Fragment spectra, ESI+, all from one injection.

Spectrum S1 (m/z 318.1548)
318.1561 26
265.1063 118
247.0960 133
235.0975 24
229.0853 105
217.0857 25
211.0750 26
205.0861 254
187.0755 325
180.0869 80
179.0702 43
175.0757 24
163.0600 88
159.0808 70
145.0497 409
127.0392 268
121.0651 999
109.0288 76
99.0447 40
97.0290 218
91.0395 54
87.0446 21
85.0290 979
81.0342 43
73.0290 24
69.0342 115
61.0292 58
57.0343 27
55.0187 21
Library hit: Salidroside; C14H20O7; [M+NH4]+; OCC1OC(OCCc2ccc(O)cc2)C(O)C(O)C1O. Alternative with the same formula: 2-[4-(2-hydroxyethyl)phenoxy]-6-(hydroxymethyl)oxane-3,4,5-triol (OCCc1ccc(OC2OC(CO)C(O)C(O)C2O)cc1). (Organic oxygen compounds > Organooxygen compounds).
Fragment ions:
- 55.0187 = C3H3O+
- 57.0343 = C3H5O+
- 61.0292 = C2H5O2+
- 69.0342 = C4H5O+
- 73.0290 = C3H5O2+
- 81.0342 = C5H5O+
- 85.0290 = C4H5O2+
- 87.0446 = C4H7O2+
- 91.0395 = C3H7O3+
- 97.0290 = C5H5O2+
- 99.0447 = C5H7O2+
- 109.0288 = C6H5O2+
- 121.0651 = C8H9O+
- 127.0392 = C6H7O3+
- 145.0497 = C6H9O4+
- 159.0808 = C11H11O+
- 163.0600 = C6H11O5+
- 175.0757 = C11H11O2+
- 187.0755 = C12H11O2+
- 205.0861 = C12H13O3+
- 217.0857 = C13H13O3+
- 235.0975 = C13H15O4+
- 247.0960 = C14H15O4+
- 318.1561 = precursor

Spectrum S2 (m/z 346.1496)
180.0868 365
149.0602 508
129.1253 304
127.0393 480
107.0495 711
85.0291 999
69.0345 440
Composition C15H24NO8+; not identified further. Likely class: Organooxygen compounds.
Fragment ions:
- 69.0345 = C4H5O+
- 85.0291 = C4H5O2+
- 107.0495 = C7H7O+
- 127.0393 = C6H7O3+
- 149.0602 = C9H9O2+
- 180.0868 = C6H14NO5+

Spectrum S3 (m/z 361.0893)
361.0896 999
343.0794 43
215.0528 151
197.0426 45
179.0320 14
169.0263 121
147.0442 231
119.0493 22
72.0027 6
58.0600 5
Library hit: 1,3,4-trihydroxy-5-[(E)-3-(4-hydroxyphenyl)prop-2-enoyl]oxycyclohexane-1-carboxylic acid; C16H18O8; [M+Na]+; O=C(C=Cc1ccc(O)cc1)OC1CC(O)(C(=O)O)CC(O)C1O. (Organic oxygen compounds > Organooxygen compounds).
Fragment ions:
- 119.0493 = C8H7O+ (piece *C=Cc1ccc(O)cc1)
- 147.0442 = C9H7O2+ coumaroyl acylium
- 169.0263 = C9H6NaO2+
- 179.0320 = C7H8NaO4+
- 197.0426 = C7H10NaO5+
- 215.0528 = C7H12NaO6+
- 343.0794 = C16H16NaO7+
- 361.0896 = precursor

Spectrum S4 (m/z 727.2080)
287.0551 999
Composition C32H39O19+; not identified further.
Structure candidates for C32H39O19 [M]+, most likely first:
- CC1OC(OCC2OC(Oc3cc4c(O)cc(O)cc4[o+]c3-c3ccc(O)c(O)c3)C(OC3OC(CO)C(O)C3O)C(O)C2O)C(O)C(O)C1O, p=7%
- CC1OC(OCC2OC(Oc3cc4c(O)cc(O)cc4[o+]c3-c3ccc(O)c(O)c3)C(O)C(O)C2O)C(OC2OCC(O)C(O)C2O)C(O)C1O, p=6%
- Cyanidin 3-(2G-xylosylrutinoside), CC1OC(OCC2OC(Oc3cc4c(O)cc(O)cc4[o+]c3-c3ccc(O)c(O)c3)C(OC3OCC(O)C(O)C3O)C(O)C2O)C(O)C(O)C1O, p=4%
- CC1OC(Oc2cc(O)cc3[o+]c(-c4ccc(O)c(O)c4)c(OC4OC(CO)C(O)C(O)C4OC4OCC(O)C(O)C4O)cc23)C(O)C(O)C1O, p=3%
- not listed, p=80%
Fragment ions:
- 287.0551 = C15H11O6+

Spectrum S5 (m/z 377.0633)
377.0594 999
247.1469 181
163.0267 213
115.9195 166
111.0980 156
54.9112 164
Unassigned.

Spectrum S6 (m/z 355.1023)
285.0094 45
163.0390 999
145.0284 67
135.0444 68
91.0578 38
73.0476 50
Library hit: Chlorogenic Acid; C16H18O9; [M+H]+; O=C(C=Cc1ccc(O)c(O)c1)OC1CC(O)(C(=O)O)CC(O)C1O. Ambiguous: Cryptochlorogenic acid (O=C(C=Cc1ccc(O)c(O)c1)OC1C(O)CC(O)(C(=O)O)CC1O) fits too.
Fragment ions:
- 135.0444 = C8H7O2+
- 145.0284 = C9H5O2+
- 163.0390 = C9H7O3+

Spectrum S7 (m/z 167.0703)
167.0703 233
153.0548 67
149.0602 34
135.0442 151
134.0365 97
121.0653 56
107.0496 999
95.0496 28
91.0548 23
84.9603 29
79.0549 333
Composition C9H11O3+; not identified further.
Structure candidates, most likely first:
- COC(C(=O)O)c1ccccc1 as [M+H]+, p=20%
- Vanylglycol, COc1cc(C(O)CO)ccc1O as [M+H-H2O]+, p=5%
- not listed, p=75%
Fragment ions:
- 79.0549 = C6H7+
- 107.0496 = C7H7O+
- 121.0653 = C8H9O+
- 135.0442 = C8H7O2+
- 153.0548 = C8H9O3+
- 167.0703 = precursor

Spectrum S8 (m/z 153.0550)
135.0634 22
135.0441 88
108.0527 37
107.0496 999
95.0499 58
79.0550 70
C8H9O3+; most likely C8H8O3 as [M+H]+. No structure assigned.
Fragment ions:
- 79.0550 = C6H7+
- 95.0499 = C6H7O+
- 107.0496 = C7H7O+
- 135.0441 = C8H7O2+

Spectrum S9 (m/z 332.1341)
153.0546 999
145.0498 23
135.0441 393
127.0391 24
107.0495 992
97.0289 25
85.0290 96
Composition C14H22NO8+; not identified further. Likely class: Organooxygen compounds.
Fragment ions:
- 85.0290 = C4H5O2+
- 107.0495 = C7H7O+
- 135.0441 = C8H7O2+
- 153.0546 = C8H9O3+

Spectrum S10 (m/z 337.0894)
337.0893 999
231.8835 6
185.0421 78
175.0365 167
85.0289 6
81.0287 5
C14H18NaO8+; most likely C14H18O8 as [M+Na]+. No structure assigned.
Fragment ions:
- 175.0365 = C8H8NaO3+
- 185.0421 = C6H10NaO5+
- 337.0893 = precursor

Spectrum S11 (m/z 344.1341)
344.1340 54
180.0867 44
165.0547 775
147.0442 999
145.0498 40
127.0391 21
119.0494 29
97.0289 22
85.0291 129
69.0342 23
C15H22NO8+; most likely C15H18O8 as [M+NH4]+. No structure assigned. Likely class: Organooxygen compounds.
Structure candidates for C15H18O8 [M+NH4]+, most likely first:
- O=C(O)C=Cc1ccc(OC2OC(CO)C(O)C(O)C2O)cc1, p=30%
- Coumaroyl Hexoside, O=C(C=Cc1ccc(O)cc1)OC1OC(CO)C(O)C(O)C1O, p=8%
- O=C(O)C=Cc1ccccc1OC1OC(CO)C(O)C(O)C1O, p=5%
- not listed, p=57%
Fragment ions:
- 85.0291 = C4H5O2+
- 147.0442 = C9H7O2+
- 165.0547 = C9H9O3+
- 180.0867 = C6H14NO5+
- 344.1340 = precursor

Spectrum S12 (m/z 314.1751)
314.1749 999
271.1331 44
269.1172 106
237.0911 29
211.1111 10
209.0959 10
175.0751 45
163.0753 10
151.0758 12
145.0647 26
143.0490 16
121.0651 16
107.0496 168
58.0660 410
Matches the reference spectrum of Lotusine. Formula C19H24NO3, ion [M]+, structure COc1cc2c(cc1O)CC[N+](C)(C)C2Cc1ccc(O)cc1. The isomer Magnocurarine (COc1cc2c(cc1O)C(Cc1ccc(O)cc1)[N+](C)(C)CC2) fits about as well.
Fragment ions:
- 58.0660 = C3H8N+
- 107.0496 = C7H7O+
- 121.0651 = C8H9O+
- 143.0490 = C10H7O+
- 145.0647 = C10H9O+
- 151.0758 = C9H11O2+
- 163.0753 = C10H11O2+
- 175.0751 = C11H11O2+
- 209.0959 = C15H13O+
- 237.0911 = C16H13O2+
- 269.1172 = C17H17O3+
- 271.1331 = C17H19O3+
- 314.1749 = precursor

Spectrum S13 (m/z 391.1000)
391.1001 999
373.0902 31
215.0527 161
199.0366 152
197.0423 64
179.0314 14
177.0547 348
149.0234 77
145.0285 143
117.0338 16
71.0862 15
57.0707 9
Level 3: C17H20O9 | [M+Na]+ | 3-O-Feruloylquinic acid or isomer | COc1cc(C=CC(=O)OC2CC(O)(C(=O)O)CC(O)C2O)ccc1O. Compound class: Organic oxygen compounds / Organooxygen compounds.
Fragment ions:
- 57.0707 = C4H9+
- 71.0862 = C5H11+
- 145.0285 = C9H5O2+
- 149.0234 = C8H5O3+
- 177.0547 = C10H9O3+
- 179.0314 = C7H8NaO4+
- 197.0423 = C7H10NaO5+
- 199.0366 = C10H8NaO3+
- 215.0527 = C7H12NaO6+
- 373.0902 = C17H18NaO8+
- 391.1001 = precursor

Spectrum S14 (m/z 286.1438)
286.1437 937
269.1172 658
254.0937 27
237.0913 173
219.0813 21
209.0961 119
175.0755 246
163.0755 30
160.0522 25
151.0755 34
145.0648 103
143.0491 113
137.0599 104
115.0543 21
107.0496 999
Level 2: Coclaurine | C17H19NO3 | [M+H]+ | c1cc(CC2NCCc3cc(OC)c(O)cc32)ccc1O.
Fragment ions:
- 107.0496 = C7H7O+ hydroxybenzyl
- 115.0543 = C9H7+
- 137.0599 = C8H9O2+
- 143.0491 = C10H7O+
- 145.0648 = C10H9O+
- 151.0755 = C9H11O2+
- 163.0755 = C10H11O2+
- 175.0755 = C11H11O2+
- 209.0961 = C15H13O+
- 219.0813 = C16H11O+
- 237.0913 = C16H13O2+
- 269.1172 = C17H17O3+
- 286.1437 = precursor

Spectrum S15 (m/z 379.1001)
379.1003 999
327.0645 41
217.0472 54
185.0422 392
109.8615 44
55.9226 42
C16H20NaO9+; most likely C16H20O9 as [M+Na]+. No structure assigned.
Structure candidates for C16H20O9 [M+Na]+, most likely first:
- COc1cc(C=CC(=O)O)ccc1OC1OC(CO)C(O)C(O)C1O, p=30%
- COc1ccc(C=CC(=O)O)cc1OC1OC(CO)C(O)C(O)C1O, p=9%
- COc1ccc(C=CC(=O)O)c(OC2OC(CO)C(O)C(O)C2O)c1, p=6%
- not listed, p=55%
Fragment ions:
- 185.0422 = C6H10NaO5+
- 217.0472 = C10H10NaO4+
- 379.1003 = precursor

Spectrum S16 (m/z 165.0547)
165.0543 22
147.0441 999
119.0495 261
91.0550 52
Composition C9H9O3+; not identified further.
Fragment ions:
- 91.0550 = C7H7+
- 119.0495 = C8H7O+
- 147.0441 = C9H7O2+
- 165.0543 = precursor

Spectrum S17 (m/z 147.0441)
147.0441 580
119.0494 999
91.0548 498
Composition C9H7O2+; not identified further.
Fragment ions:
- 91.0548 = C7H7+
- 119.0494 = C8H7O+
- 147.0441 = precursor

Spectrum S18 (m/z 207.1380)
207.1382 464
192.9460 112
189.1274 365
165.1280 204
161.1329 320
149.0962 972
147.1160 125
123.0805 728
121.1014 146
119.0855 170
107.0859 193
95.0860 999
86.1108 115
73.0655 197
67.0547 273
Composition C13H19O2+; not identified further.
Fragment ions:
- 67.0547 = C5H7+
- 73.0655 = C4H9O+
- 95.0860 = C7H11+
- 107.0859 = C8H11+
- 119.0855 = C9H11+
- 121.1014 = C9H13+
- 123.0805 = C8H11O+
- 149.0962 = C10H13O+
- 161.1329 = C12H17+
- 165.1280 = C11H17O+
- 189.1274 = C13H17O+
- 207.1382 = precursor
